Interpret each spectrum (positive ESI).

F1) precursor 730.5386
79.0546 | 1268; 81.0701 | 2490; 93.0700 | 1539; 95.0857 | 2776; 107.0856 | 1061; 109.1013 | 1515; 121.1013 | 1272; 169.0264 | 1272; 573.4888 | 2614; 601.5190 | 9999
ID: Ion formula C40H77NO8P+; adduct and structure open. Likely class: Glycerophospholipids. (p = 0.95). tR 330 s.
Assigned peaks: 601.5190 C39H69O4+; 573.4888 C37H65O4+; 169.0264 C4H10O5P+; 121.1013 C9H13+; 109.1013 C8H13+; 107.0856 C8H11+; 95.0857 C7H11+; 93.0700 C7H9+; 81.0701 C6H9+; 79.0546 C6H7+

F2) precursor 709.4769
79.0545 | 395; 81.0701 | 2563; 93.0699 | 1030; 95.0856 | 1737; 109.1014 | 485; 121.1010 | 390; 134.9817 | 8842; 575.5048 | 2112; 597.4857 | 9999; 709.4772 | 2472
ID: C38H71NaO8P+; most likely C38H71O8P as [M+Na]+. No structure assigned. Likely class: Glycerophospholipids. (p = 0.98). tR 336 s.
Assigned peaks: 709.4772 C38H71NaO8P+ (precursor); 575.5048 C37H67O4+; 134.9817 CH5NaO4P+; 109.1014 C8H13+; 95.0856 C7H11+; 93.0699 C7H9+; 81.0701 C6H9+
Possible structures for C38H71O8P [M+Na]+ (probability): 0.30 CCCCCC=CCC=CCCCCCCCC(=O)OC(COC(=O)CCCCCCCCCCCCCCC)COP(=O)(O)OC; 0.05 CCCCCC=CCC=CCCCCCCCC(=O)OCC(COP(=O)(O)OC)OC(=O)CCCCCCCCCCCCCCC (in silico); 0.04 CCCCCCC=CCC=CCCCCCCCC(=O)OC(COC(=O)CCCCCCCCCCCCCC)COP(=O)(O)OC; 0.03 CCCCCC=CCC=CCCCCCCCCCC(=O)OC(COC(=O)CCCCCCCCCCCCC)COP(=O)(O)OC; 0.58 none of these

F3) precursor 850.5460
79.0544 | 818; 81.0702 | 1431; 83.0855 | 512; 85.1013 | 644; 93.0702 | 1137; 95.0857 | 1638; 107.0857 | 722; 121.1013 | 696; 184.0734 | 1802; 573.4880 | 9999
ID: PI 34:3, C43H77O13P, [M+NH4]+; phosphatidylinositol by its class-specific fragments. tR 330 s.
Assigned peaks: 573.4880 C37H65O4+; 121.1013 C9H13+; 107.0857 C8H11+; 95.0857 C7H11+; 93.0702 C7H9+; 85.1013 C6H13+; 83.0855 C6H11+; 81.0702 C6H9+; 79.0544 C6H7+

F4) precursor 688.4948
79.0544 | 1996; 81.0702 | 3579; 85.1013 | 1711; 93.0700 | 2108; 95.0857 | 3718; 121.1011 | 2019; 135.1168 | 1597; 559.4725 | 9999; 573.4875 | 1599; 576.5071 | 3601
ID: C37H71NO8P+; most likely C37H67O8P as [M+NH4]+. No structure assigned. Likely class: Glycerophospholipids. (p = 0.96). tR 342 s.
Assigned peaks: 559.4725 C36H63O4+; 135.1168 C10H15+; 121.1011 C9H13+; 95.0857 C7H11+; 93.0700 C7H9+; 85.1013 C6H13+; 81.0702 C6H9+; 79.0544 C6H7+
Possible structures for C37H67O8P [M+NH4]+ (probability): 0.48 CCC=CCC=CCC=CCCCCCCCC(=O)OC(COC(=O)CCCCCCCCCCCCCC)COP(=O)(O)OC; 0.05 CCC=CCC=CCC=CCCCCCCCCCC(=O)OC(COC(=O)CCCCCCCCCCCC)COP(=O)(O)OC; 0.04 CCC=CCC=CCC=CCCCCCCCC(=O)OCC(COP(=O)(O)OC)OC(=O)CCCCCCCCCCCCCC (in silico); 0.43 none of these

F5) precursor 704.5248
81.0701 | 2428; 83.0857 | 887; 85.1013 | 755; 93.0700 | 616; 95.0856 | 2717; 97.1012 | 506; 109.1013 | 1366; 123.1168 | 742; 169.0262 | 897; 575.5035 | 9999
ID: Ion formula C38H75NO8P+; adduct and structure open. Likely class: Glycerophospholipids. (p = 1.00). tR 326 s.
Assigned peaks: 575.5035 C37H67O4+; 169.0262 C4H10O5P+; 123.1168 C9H15+; 109.1013 C8H13+; 97.1012 C7H13+; 95.0856 C7H11+; 93.0700 C7H9+; 85.1013 C6H13+; 83.0857 C6H11+; 81.0701 C6H9+

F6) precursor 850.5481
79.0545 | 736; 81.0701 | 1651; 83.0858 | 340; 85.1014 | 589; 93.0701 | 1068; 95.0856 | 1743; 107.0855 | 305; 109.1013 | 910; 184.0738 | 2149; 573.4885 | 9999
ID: Ion formula C43H81NO13P+; adduct and structure open. Likely class: Glycerophospholipids. (p = 0.99). tR 331 s.
Assigned peaks: 573.4885 C37H65O4+; 184.0738 C5H15NO4P+; 109.1013 C8H13+; 95.0856 C7H11+; 93.0701 C7H9+; 85.1014 C6H13+; 81.0701 C6H9+; 79.0545 C6H7+

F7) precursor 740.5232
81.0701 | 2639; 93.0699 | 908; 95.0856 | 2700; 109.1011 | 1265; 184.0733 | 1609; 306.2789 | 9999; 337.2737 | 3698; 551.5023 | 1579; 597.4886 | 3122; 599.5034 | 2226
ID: Ion formula C39H76NNaO8P+; adduct and structure open. This ion alone may not settle the call. (p = 0.93). tR 327 s.
Assigned peaks: 599.5034 C37H68NaO4+; 337.2737 C21H37O3+; 306.2789 C20H36NO+; 109.1011 C8H13+; 95.0856 C7H11+; 93.0699 C7H9+; 81.0701 C6H9+

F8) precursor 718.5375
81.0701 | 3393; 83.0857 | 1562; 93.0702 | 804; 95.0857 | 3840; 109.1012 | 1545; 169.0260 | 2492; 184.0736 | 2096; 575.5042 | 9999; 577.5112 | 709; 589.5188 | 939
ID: Ion formula C39H77NO8P+; adduct and structure open. Likely class: Glycerophospholipids. (p = 0.99). tR 328 s.
Assigned peaks: 589.5188 C38H69O4+; 575.5042 C37H67O4+; 184.0736 C5H15NO4P+; 169.0260 C4H10O5P+; 109.1012 C8H13+; 95.0857 C7H11+; 93.0702 C7H9+; 83.0857 C6H11+; 81.0701 C6H9+

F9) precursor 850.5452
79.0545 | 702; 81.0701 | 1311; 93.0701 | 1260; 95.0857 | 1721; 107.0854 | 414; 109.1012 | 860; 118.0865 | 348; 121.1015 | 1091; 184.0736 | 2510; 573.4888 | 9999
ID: Ion formula C43H81NO13P+; adduct and structure open. Likely class: Glycerophospholipids. (p = 0.99). tR 333 s.
Assigned peaks: 573.4888 C37H65O4+; 184.0736 C5H15NO4P+; 121.1015 C9H13+; 109.1012 C8H13+; 107.0854 C8H11+; 95.0857 C7H11+; 93.0701 C7H9+; 81.0701 C6H9+; 79.0545 C6H7+

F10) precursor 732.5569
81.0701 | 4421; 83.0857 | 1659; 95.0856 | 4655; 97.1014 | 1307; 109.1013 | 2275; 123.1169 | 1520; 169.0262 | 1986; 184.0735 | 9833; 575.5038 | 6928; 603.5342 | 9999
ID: Fragments are those of a phosphatidylcholine. Mass fits PC 32:1, C40H78NO8P, as [M+H]+. tR 334 s.
Assigned peaks: 603.5342 C39H71O4+; 575.5038 C37H67O4+; 184.0735 C5H15NO4P+; 169.0262 C4H10O5P+; 123.1169 C9H15+; 109.1013 C8H13+; 97.1014 C7H13+; 95.0856 C7H11+; 83.0857 C6H11+; 81.0701 C6H9+

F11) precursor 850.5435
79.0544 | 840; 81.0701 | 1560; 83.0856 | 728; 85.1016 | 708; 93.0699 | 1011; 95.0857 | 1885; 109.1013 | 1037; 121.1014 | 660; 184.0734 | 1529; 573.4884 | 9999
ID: Level 3: PI 34:3 | C43H77O13P | [M+NH4]+. tR 325 s.
Assigned peaks: 573.4884 C37H65O4+; 121.1014 C9H13+; 109.1013 C8H13+; 95.0857 C7H11+; 93.0699 C7H9+; 85.1016 C6H13+; 83.0856 C6H11+; 81.0701 C6H9+; 79.0544 C6H7+

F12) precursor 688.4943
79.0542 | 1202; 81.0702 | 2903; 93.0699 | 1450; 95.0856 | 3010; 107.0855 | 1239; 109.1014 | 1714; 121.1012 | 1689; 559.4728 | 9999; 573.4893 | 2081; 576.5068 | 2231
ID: Ion formula C37H71NO8P+; adduct and structure open. Likely class: Glycerophospholipids. (p = 0.98). tR 341 s.
Assigned peaks: 559.4728 C36H63O4+; 121.1012 C9H13+; 109.1014 C8H13+; 107.0855 C8H11+; 95.0856 C7H11+; 93.0699 C7H9+; 81.0702 C6H9+; 79.0542 C6H7+

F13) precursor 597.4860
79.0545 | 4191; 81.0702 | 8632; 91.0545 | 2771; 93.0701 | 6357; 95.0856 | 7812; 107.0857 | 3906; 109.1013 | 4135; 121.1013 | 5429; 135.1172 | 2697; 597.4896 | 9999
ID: Best ion formula, uncertain: C39H65O4+. tR 328 s.
Assigned peaks: 597.4896 C39H65O4+ (precursor); 135.1172 C10H15+; 121.1013 C9H13+; 109.1013 C8H13+; 107.0857 C8H11+; 95.0856 C7H11+; 93.0701 C7H9+; 91.0545 C7H7+; 81.0702 C6H9+; 79.0545 C6H7+

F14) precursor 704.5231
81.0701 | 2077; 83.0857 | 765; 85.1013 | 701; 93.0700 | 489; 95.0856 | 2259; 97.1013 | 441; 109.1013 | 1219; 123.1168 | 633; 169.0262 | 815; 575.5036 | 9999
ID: Ion formula C38H75NO8P+; adduct and structure open. Likely class: Glycerophospholipids. (p = 1.00). tR 332 s.
Assigned peaks: 575.5036 C37H67O4+; 169.0262 C4H10O5P+; 123.1168 C9H15+; 109.1013 C8H13+; 97.1013 C7H13+; 95.0856 C7H11+; 93.0700 C7H9+; 85.1013 C6H13+; 83.0857 C6H11+; 81.0701 C6H9+

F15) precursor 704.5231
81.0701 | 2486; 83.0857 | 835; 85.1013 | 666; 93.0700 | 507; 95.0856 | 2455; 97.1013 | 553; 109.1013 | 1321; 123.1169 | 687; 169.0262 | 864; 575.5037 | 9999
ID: Ion formula C38H75NO8P+; adduct and structure open. Likely class: Glycerophospholipids. (p = 1.00). tR 338 s.
Assigned peaks: 575.5037 C37H67O4+; 169.0262 C4H10O5P+; 123.1169 C9H15+; 109.1013 C8H13+; 97.1013 C7H13+; 95.0856 C7H11+; 93.0700 C7H9+; 85.1013 C6H13+; 83.0857 C6H11+; 81.0701 C6H9+

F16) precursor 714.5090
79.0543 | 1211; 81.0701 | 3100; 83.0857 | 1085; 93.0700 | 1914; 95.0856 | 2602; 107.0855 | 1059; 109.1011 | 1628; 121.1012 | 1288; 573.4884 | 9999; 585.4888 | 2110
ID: Ion formula C39H73NO8P+; adduct and structure open. Likely class: Glycerophospholipids. (p = 1.00). tR 331 s.
Assigned peaks: 585.4888 C38H65O4+; 573.4884 C37H65O4+; 121.1012 C9H13+; 109.1011 C8H13+; 107.0855 C8H11+; 95.0856 C7H11+; 93.0700 C7H9+; 83.0857 C6H11+; 81.0701 C6H9+; 79.0543 C6H7+

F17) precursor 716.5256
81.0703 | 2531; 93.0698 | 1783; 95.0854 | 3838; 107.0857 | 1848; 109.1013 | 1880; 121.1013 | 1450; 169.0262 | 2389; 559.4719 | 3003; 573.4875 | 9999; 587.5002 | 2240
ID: Ion formula C39H75NO8P+; adduct and structure open. Likely class: Glycerophospholipids. (p = 1.00). tR 341 s.
Assigned peaks: 573.4875 C37H65O4+; 559.4719 C36H63O4+; 169.0262 C4H10O5P+; 121.1013 C9H13+; 109.1013 C8H13+; 107.0857 C8H11+; 95.0854 C7H11+; 93.0698 C7H9+; 81.0703 C6H9+

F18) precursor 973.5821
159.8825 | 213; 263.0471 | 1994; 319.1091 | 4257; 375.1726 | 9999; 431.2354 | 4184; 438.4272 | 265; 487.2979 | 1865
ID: Unknown. tR 331 s.

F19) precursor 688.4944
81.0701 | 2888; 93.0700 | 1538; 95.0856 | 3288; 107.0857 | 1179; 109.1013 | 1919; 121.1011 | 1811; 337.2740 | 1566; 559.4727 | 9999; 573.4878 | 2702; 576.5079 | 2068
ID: Ion formula C37H71NO8P+; adduct and structure open. Likely class: Glycerophospholipids. (p = 0.98). tR 333 s.
Assigned peaks: 559.4727 C36H63O4+; 337.2740 C21H37O3+; 121.1011 C9H13+; 109.1013 C8H13+; 107.0857 C8H11+; 95.0856 C7H11+; 93.0700 C7H9+; 81.0701 C6H9+

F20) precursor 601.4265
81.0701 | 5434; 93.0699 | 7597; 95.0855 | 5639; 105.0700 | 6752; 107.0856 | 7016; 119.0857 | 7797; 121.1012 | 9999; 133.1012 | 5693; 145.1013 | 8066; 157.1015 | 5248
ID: Ion formula C40H57O4+; adduct and structure open. Likely class: Prenol lipids. (p = 1.00). tR 332 s.
Assigned peaks: 157.1015 C12H13+; 145.1013 C11H13+; 133.1012 C10H13+; 121.1012 C9H13+; 119.0857 C9H11+; 107.0856 C8H11+; 105.0700 C8H9+; 95.0855 C7H11+; 93.0699 C7H9+; 81.0701 C6H9+

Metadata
Sample origin: Cucumis melo
Mass spectrometer: Q Exactive
Material: stem 3
Treatment: Pseudomonas 1606 and 3610 together
Dataset: bacterized plants
